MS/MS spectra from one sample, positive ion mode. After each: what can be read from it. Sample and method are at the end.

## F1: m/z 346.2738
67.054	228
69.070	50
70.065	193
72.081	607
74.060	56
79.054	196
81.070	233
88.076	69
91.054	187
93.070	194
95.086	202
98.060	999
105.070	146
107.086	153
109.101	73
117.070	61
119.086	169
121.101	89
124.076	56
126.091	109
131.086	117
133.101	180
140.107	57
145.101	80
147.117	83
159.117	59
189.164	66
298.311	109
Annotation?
Likely formula C22H35NO2 ([M+H]+, ion C22H36NO2+). Retention time: 693 s.
Assigned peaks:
- 189.164 C14H21+
- 159.117 C12H15+
- 147.117 C11H15+
- 145.101 C11H13+
- 140.107 C8H14NO+
- 133.101 C10H13+
- 131.086 C10H11+
- 126.091 C7H12NO+
- 124.076 C7H10NO+
- 121.101 C9H13+
- 119.086 C9H11+
- 117.070 C9H9+
- 109.101 C8H13+
- 107.086 C8H11+
- 105.070 C8H9+
- 98.060 C5H8NO+
- 95.086 C7H11+
- 93.070 C7H9+
- 91.054 C7H7+
- 88.076 C4H10NO+
- 81.070 C6H9+
- 79.054 C6H7+
- 74.060 C3H8NO+
- 72.081 C4H10N+
- 70.065 C4H8N+
- 69.070 C5H9+
- 67.054 C5H7+

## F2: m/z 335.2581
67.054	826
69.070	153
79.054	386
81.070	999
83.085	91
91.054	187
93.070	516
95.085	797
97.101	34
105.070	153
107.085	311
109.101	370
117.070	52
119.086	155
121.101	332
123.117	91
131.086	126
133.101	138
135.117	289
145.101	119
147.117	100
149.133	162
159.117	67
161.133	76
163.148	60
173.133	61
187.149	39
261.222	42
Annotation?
Ion formula C21H35O3+; adduct and structure open. Retention time: 695 s.
Assigned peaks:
- 261.222 C18H29O+ loss of C3H6O2
- 173.133 C13H17+
- 163.148 C12H19+
- 161.133 C12H17+
- 159.117 C12H15+
- 149.133 C11H17+
- 147.117 C11H15+
- 145.101 C11H13+
- 135.117 C10H15+
- 133.101 C10H13+
- 131.086 C10H11+
- 123.117 C9H15+
- 121.101 C9H13+
- 119.086 C9H11+
- 117.070 C9H9+
- 109.101 C8H13+
- 107.085 C8H11+
- 105.070 C8H9+
- 95.085 C7H11+
- 93.070 C7H9+
- 91.054 C7H7+
- 83.085 C6H11+
- 81.070 C6H9+
- 79.054 C6H7+
- 69.070 C5H9+
- 67.054 C5H7+

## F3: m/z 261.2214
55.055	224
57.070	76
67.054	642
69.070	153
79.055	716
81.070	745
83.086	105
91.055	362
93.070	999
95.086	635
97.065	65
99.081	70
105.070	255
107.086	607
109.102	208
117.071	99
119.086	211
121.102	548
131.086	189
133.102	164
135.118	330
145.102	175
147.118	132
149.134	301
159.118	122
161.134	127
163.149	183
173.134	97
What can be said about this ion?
Ion formula C18H29O+; adduct and structure open. Retention time: 695 s.
Assigned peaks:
- 135.118 C10H15+
- 133.102 C10H13+
- 131.086 C10H11+
- 121.102 C9H13+
- 119.086 C9H11+
- 117.071 C9H9+
- 109.102 C8H13+
- 107.086 C8H11+
- 105.070 C8H9+
- 99.081 C6H11O+
- 97.065 C6H9O+
- 95.086 C7H11+
- 93.070 C7H9+
- 91.055 C7H7+
- 83.086 C6H11+
- 81.070 C6H9+
- 79.055 C6H7+
- 69.070 C5H9+
- 67.054 C5H7+
- 57.070 C4H9+
- 55.055 C4H7+

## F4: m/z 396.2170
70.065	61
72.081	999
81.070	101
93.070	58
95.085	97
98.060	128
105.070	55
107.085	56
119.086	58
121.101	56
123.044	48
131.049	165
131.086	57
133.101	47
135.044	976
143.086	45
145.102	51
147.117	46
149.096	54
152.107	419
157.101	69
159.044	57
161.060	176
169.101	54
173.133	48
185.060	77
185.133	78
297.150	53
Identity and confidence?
Ion formula C24H30NO4+; adduct and structure open. Retention time: 695 s.
Assigned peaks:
- 185.133 C14H17+
- 185.060 C12H9O2+
- 173.133 C13H17+
- 169.101 C13H13+
- 161.060 C10H9O2+
- 159.044 C10H7O2+
- 157.101 C12H13+
- 152.107 C9H14NO+
- 149.096 C10H13O+
- 147.117 C11H15+
- 145.102 C11H13+
- 143.086 C11H11+
- 135.044 C8H7O2+
- 133.101 C10H13+
- 131.086 C10H11+
- 131.049 C9H7O+
- 123.044 C7H7O2+
- 121.101 C9H13+
- 119.086 C9H11+
- 107.085 C8H11+
- 105.070 C8H9+
- 98.060 C5H8NO+
- 95.085 C7H11+
- 93.070 C7H9+
- 81.070 C6H9+
- 72.081 C4H10N+
- 70.065 C4H8N+

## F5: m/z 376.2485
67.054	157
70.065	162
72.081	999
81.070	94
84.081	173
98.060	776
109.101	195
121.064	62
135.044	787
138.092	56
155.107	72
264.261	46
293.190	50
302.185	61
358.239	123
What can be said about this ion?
Likely formula C22H33NO4 ([M+H]+, ion C22H34NO4+). Retention time: 696 s.
Assigned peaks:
- 293.190 C21H25O+ loss of CH9NO3
- 155.107 C9H15O2+
- 138.092 C8H12NO+
- 135.044 C8H7O2+
- 121.064 C8H9O+
- 109.101 C8H13+
- 98.060 C5H8NO+
- 84.081 C5H10N+
- 81.070 C6H9+
- 72.081 C4H10N+
- 70.065 C4H8N+
- 67.054 C5H7+

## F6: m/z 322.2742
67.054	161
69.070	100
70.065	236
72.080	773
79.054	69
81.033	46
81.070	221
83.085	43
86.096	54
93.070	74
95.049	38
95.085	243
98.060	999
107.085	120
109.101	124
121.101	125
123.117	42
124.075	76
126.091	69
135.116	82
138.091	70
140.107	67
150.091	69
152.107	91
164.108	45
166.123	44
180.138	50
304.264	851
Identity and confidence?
Likely formula C20H35NO2 ([M+H]+, ion C20H36NO2+). Retention time: 696 s.
Assigned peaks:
- 304.264 C20H34NO+ loss of H2O
- 180.138 C11H18NO+
- 166.123 C10H16NO+
- 164.108 C10H14NO+
- 152.107 C9H14NO+
- 150.091 C9H12NO+
- 140.107 C8H14NO+
- 138.091 C8H12NO+
- 135.116 C10H15+
- 126.091 C7H12NO+
- 124.075 C7H10NO+
- 123.117 C9H15+
- 121.101 C9H13+
- 109.101 C8H13+
- 107.085 C8H11+
- 98.060 C5H8NO+
- 95.085 C7H11+
- 93.070 C7H9+
- 86.096 C5H12N+
- 83.085 C6H11+
- 81.070 C6H9+
- 81.033 C5H5O+
- 79.054 C6H7+
- 72.080 C4H10N+
- 70.065 C4H8N+
- 69.070 C5H9+
- 67.054 C5H7+

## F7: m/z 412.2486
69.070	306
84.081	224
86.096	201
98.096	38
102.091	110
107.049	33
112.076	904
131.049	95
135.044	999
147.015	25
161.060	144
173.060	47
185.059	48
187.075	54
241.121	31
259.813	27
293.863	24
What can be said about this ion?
Likely formula C25H33NO4 ([M+H]+, ion C25H34NO4+). Retention time: 696 s.
Assigned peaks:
- 187.075 C12H11O2+
- 185.059 C12H9O2+
- 173.060 C11H9O2+
- 161.060 C10H9O2+
- 135.044 C8H7O2+
- 131.049 C9H7O+
- 112.076 C6H10NO+
- 102.091 C5H12NO+
- 86.096 C5H12N+
- 84.081 C5H10N+
- 69.070 C5H9+

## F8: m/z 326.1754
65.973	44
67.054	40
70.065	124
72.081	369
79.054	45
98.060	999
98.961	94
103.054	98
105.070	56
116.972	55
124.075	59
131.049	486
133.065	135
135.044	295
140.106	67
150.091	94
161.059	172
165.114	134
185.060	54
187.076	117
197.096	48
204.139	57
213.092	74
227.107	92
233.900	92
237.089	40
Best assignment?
Ion formula C20H24NO3+; adduct and structure open. Retention time: 698 s.
Assigned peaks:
- 227.107 C15H15O2+ loss of C5H9NO
- 213.092 C14H13O2+
- 204.139 C13H18NO+
- 197.096 C14H13O+
- 187.076 C12H11O2+
- 185.060 C12H9O2+
- 165.114 C10H15NO+•
- 161.059 C10H9O2+
- 150.091 C9H12NO+
- 140.106 C8H14NO+
- 135.044 C8H7O2+
- 133.065 C9H9O+
- 131.049 C9H7O+
- 124.075 C7H10NO+
- 105.070 C8H9+
- 103.054 C8H7+
- 98.060 C5H8NO+
- 79.054 C6H7+
- 72.081 C4H10N+
- 70.065 C4H8N+

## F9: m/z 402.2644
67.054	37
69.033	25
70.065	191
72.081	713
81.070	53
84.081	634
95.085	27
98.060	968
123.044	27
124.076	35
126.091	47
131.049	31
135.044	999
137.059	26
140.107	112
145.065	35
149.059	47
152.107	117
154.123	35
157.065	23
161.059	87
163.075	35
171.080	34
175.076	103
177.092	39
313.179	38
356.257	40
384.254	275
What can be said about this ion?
Likely formula C24H35NO4 ([M+H]+, ion C24H36NO4+). Class: Benzodioxoles. Retention time: 700 s.
Assigned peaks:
- 384.254 C24H34NO3+ loss of H2O
- 175.076 C11H11O2+
- 161.059 C10H9O2+
- 152.107 C9H14NO+
- 149.059 C9H9O2+
- 140.107 C8H14NO+
- 135.044 C8H7O2+
- 126.091 C7H12NO+
- 98.060 C5H8NO+
- 84.081 C5H10N+
- 81.070 C6H9+
- 72.081 C4H10N+
- 70.065 C4H8N+

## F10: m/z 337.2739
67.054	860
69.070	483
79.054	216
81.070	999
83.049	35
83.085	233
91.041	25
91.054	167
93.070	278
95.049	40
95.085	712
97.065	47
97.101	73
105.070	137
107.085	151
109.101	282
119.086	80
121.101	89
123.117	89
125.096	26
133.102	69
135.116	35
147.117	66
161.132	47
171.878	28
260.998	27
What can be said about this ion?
Ion formula C21H37O3+; adduct and structure open. Retention time: 700 s.
Assigned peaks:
- 161.132 C12H17+
- 147.117 C11H15+
- 133.102 C10H13+
- 123.117 C9H15+
- 121.101 C9H13+
- 119.086 C9H11+
- 109.101 C8H13+
- 107.085 C8H11+
- 105.070 C8H9+
- 97.101 C7H13+
- 97.065 C6H9O+
- 95.085 C7H11+
- 95.049 C6H7O+
- 93.070 C7H9+
- 91.054 C7H7+
- 83.085 C6H11+
- 81.070 C6H9+
- 79.054 C6H7+
- 69.070 C5H9+
- 67.054 C5H7+

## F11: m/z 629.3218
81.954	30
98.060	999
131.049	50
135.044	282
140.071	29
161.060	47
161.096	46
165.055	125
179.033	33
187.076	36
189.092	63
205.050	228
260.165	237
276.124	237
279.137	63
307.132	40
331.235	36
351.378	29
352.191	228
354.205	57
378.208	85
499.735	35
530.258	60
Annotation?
Unknown. Retention time: 701 s.

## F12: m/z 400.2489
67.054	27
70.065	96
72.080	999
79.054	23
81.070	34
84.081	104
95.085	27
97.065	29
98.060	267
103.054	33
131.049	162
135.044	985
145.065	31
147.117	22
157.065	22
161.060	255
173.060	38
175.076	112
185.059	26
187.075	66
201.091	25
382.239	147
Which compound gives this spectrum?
Likely formula C24H33NO4 ([M+H]+, ion C24H34NO4+). Class: Benzodioxoles. Retention time: 704 s.
Assigned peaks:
- 187.075 C12H11O2+
- 175.076 C11H11O2+
- 161.060 C10H9O2+
- 135.044 C8H7O2+
- 131.049 C9H7O+
- 98.060 C5H8NO+
- 84.081 C5H10N+
- 72.080 C4H10N+
- 70.065 C4H8N+

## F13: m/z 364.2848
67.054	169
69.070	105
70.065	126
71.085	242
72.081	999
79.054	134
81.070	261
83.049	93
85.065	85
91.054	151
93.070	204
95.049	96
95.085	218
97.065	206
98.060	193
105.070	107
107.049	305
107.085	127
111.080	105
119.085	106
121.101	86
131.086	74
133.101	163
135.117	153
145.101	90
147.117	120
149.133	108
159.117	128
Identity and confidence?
Likely formula C22H37NO3 ([M+H]+, ion C22H38NO3+). Retention time: 704 s.
Assigned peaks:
- 159.117 C12H15+
- 149.133 C11H17+
- 147.117 C11H15+
- 145.101 C11H13+
- 135.117 C10H15+
- 133.101 C10H13+
- 131.086 C10H11+
- 121.101 C9H13+
- 119.085 C9H11+
- 111.080 C7H11O+
- 107.085 C8H11+
- 107.049 C7H7O+
- 105.070 C8H9+
- 98.060 C5H8NO+
- 97.065 C6H9O+
- 95.085 C7H11+
- 95.049 C6H7O+
- 93.070 C7H9+
- 91.054 C7H7+
- 85.065 C5H9O+
- 83.049 C5H7O+
- 81.070 C6H9+
- 79.054 C6H7+
- 72.081 C4H10N+
- 71.085 C5H11+
- 70.065 C4H8N+
- 69.070 C5H9+
- 67.054 C5H7+

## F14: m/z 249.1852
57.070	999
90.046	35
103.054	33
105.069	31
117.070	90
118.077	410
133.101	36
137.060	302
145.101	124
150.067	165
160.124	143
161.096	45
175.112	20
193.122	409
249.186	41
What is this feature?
Ion formula C16H25O2+; adduct and structure open. Class: Benzene and substituted derivatives. Retention time: 705 s.
Assigned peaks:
- 249.186 precursor
- 193.122 C12H17O2+ loss of C4H8
- 161.096 C11H13O+ loss of C5H12O
- 160.124 C12H16+•
- 150.067 C9H10O2+•
- 145.101 C11H13+
- 137.060 C8H9O2+
- 118.077 C9H10+•
- 117.070 C9H9+
- 57.070 C4H9+

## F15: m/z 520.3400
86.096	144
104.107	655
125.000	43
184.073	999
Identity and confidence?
Lipid: LPC 18:2 (C26H50NO7P, [M+H]+). Retention time: 706 s.
Assigned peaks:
- 184.073 C5H15NO4P+
- 125.000 C2H6O4P+
- 104.107 C5H14NO+
- 86.096 C5H12N+

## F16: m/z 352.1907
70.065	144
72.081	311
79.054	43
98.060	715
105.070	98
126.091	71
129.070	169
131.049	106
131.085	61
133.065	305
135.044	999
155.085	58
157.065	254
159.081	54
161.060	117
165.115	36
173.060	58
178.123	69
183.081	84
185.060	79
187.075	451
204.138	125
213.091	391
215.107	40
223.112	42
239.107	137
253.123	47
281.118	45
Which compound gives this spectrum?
Ion formula C22H26NO3+; adduct and structure open. Retention time: 708 s.
Assigned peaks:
- 281.118 C18H17O3+ loss of C4H9N
- 253.123 C17H17O2+ loss of C5H9NO
- 239.107 C16H15O2+
- 223.112 C16H15O+
- 215.107 C14H15O2+
- 213.091 C14H13O2+
- 204.138 C13H18NO+
- 187.075 C12H11O2+
- 185.060 C12H9O2+
- 183.081 C13H11O+
- 178.123 C11H16NO+
- 173.060 C11H9O2+
- 161.060 C10H9O2+
- 159.081 C11H11O+
- 157.065 C11H9O+
- 155.085 C12H11+
- 135.044 C8H7O2+
- 133.065 C9H9O+
- 131.085 C10H11+
- 131.049 C9H7O+
- 129.070 C10H9+
- 126.091 C7H12NO+
- 105.070 C8H9+
- 98.060 C5H8NO+
- 79.054 C6H7+
- 72.081 C4H10N+
- 70.065 C4H8N+

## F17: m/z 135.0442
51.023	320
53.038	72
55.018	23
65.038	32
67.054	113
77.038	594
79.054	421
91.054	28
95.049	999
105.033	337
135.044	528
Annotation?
Ion formula C8H7O2+; adduct and structure open. Possibly an in-source product of F16. Retention time: 710 s.
Assigned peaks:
- 135.044 precursor
- 105.033 C7H5O+ loss of CH2O
- 79.054 C6H7+ loss of C2O2
- 77.038 C6H5+ loss of C2H2O2
- 53.038 C4H5+ loss of C4H2O2
- 51.023 C4H3+ loss of C4H4O2

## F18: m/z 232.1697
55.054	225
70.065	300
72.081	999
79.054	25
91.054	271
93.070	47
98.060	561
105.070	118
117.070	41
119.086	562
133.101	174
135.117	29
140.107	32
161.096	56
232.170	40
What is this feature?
Ion formula C15H22NO+; adduct and structure open. Retention time: 711 s.
Assigned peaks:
- 232.170 precursor
- 161.096 C11H13O+ loss of C4H9N
- 133.101 C10H13+ loss of C5H9NO
- 119.086 C9H11+
- 117.070 C9H9+
- 105.070 C8H9+
- 98.060 C5H8NO+
- 93.070 C7H9+
- 91.054 C7H7+
- 72.081 C4H10N+
- 70.065 C4H8N+
- 55.054 C4H7+

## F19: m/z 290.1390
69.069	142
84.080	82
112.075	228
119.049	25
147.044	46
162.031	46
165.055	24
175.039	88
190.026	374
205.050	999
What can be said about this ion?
Ion formula C16H20NO4+; adduct and structure open. Retention time: 712 s.
Assigned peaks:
- 205.050 C11H9O4+ loss of C5H11N
- 190.026 C10H6O4+•
- 175.039 C10H7O3+
- 147.044 C9H7O2+
- 112.075 C6H10NO+
- 84.080 C5H10N+
- 69.069 C5H9+

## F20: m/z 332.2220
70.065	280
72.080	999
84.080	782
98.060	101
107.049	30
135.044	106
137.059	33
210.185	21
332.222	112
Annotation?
Ion formula C20H30NO3+; adduct and structure open. Retention time: 712 s.
Assigned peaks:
- 332.222 precursor
- 135.044 C8H7O2+
- 98.060 C5H8NO+
- 84.080 C5H10N+
- 72.080 C4H10N+
- 70.065 C4H8N+

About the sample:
Source: Piper
MS platform: Orbitrap ID-X
Preparation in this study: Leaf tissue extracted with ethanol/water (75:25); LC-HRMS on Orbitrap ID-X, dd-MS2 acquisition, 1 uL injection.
Sample: method: LC-HRMS Orbitrap ID-X, dd-MS2, 1 uL injection; material: leaf; extract: ethanol/water 75:25
Title: Piper Plants LC-HRMS Screening
